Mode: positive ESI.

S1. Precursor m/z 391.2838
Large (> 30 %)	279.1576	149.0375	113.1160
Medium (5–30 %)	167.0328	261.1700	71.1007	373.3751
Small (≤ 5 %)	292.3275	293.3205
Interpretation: Ion C24H39O4+, likely [M+H]+ of C24H38O4; structure open. Likely class: Benzene and substituted derivatives. Estimated probability 0.92. It comes off at 3822 s.
Possible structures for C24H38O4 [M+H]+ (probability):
  Bis(2-ethylhexyl) terephthalate, CCCCC(CC)COC(=O)c1ccc(C(=O)OCC(CC)CCCC)cc1 0.30
  bis(2-ethylhexyl) benzene-1,3-dicarboxylate, CCCCC(CC)COC(=O)c1cccc(C(=O)OCC(CC)CCCC)c1 0.07
  Dioctyl Phthalate, CCCCCCCCOC(=O)c1ccccc1C(=O)OCCCCCCCC 0.06
  bis(ethylhexyl)phthalate, CCCCCC(CC)OC(=O)c1ccccc1C(=O)OC(CC)CCCCC 0.04
  none of these 0.53
Fragment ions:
  m/z 167.0328 C8H7O4+
  m/z 279.1576 C16H23O4+ (loss of C8H16)

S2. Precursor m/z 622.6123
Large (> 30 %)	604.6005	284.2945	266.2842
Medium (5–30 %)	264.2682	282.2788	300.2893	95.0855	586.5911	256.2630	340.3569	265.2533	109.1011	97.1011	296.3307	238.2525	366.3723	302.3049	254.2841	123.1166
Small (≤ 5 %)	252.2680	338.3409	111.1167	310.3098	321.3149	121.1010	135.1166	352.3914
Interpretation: Ion formula C40H80NO3+; adduct and structure open. Likely class: Sphingolipids. Estimated probability 1.00. It comes off at 3794 s.
Fragment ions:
  m/z 95.0855 C7H11+
  m/z 97.1011 C7H13+
  m/z 109.1011 C8H13+
  m/z 123.1166 C9H15+
  m/z 238.2525 C16H32N+
  m/z 252.2680 C17H34N+
  m/z 254.2841 C17H36N+
  m/z 256.2630 C16H34NO+
  m/z 264.2682 C18H34N+
  m/z 265.2533 C18H33O+
  m/z 266.2842 C18H36N+
  m/z 282.2788 C18H36NO+
  m/z 284.2945 C18H38NO+
  m/z 296.3307 C20H42N+
  m/z 300.2893 C18H38NO2+
  m/z 302.3049 C18H40NO2+
  m/z 338.3409 C22H44NO+
  m/z 340.3569 C22H46NO+
  m/z 366.3723 C24H48NO+
  m/z 586.5911 C40H76NO+ (loss of 2 H2O)
  m/z 604.6005 C40H78NO2+ (loss of H2O)

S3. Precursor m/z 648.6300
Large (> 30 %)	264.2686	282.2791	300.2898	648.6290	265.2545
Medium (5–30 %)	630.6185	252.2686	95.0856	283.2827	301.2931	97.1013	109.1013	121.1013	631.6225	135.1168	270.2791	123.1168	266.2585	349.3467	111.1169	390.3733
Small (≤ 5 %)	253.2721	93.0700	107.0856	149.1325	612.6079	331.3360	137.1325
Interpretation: Head-group and chain ions give ceramide: Cer 18:1;O2/24:1, C42H81NO3, [M+H]+. It comes off at 3800 s.
Fragment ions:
  m/z 93.0700 C7H9+
  m/z 95.0856 C7H11+
  m/z 97.1013 C7H13+
  m/z 107.0856 C8H11+
  m/z 109.1013 C8H13+
  m/z 111.1169 C8H15+
  m/z 121.1013 C9H13+
  m/z 123.1168 C9H15+
  m/z 135.1168 C10H15+
  m/z 252.2686 C17H34N+
  m/z 264.2686 C18H34N+
  m/z 270.2791 C17H36NO+
  m/z 282.2791 C18H36NO+
  m/z 300.2898 C18H38NO2+
  m/z 349.3467 C24H45O+
  m/z 390.3733 C26H48NO+
  m/z 630.6185 C42H80NO2+ (loss of H2O)
  m/z 648.6290 C42H82NO3+ (precursor)

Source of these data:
Source: Homo sapiens
Instrument: LTQ Orbitrap Velos
Study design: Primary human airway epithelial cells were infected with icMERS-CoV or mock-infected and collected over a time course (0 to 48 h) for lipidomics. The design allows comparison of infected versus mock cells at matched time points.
Method: lipidomics, positive mode, LTQ Orbitrap Velos, HSS T3 column
Time: 36 h
Extract: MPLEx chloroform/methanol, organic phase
Treatment: mock infection
Material: primary human airway epithelial cells
Data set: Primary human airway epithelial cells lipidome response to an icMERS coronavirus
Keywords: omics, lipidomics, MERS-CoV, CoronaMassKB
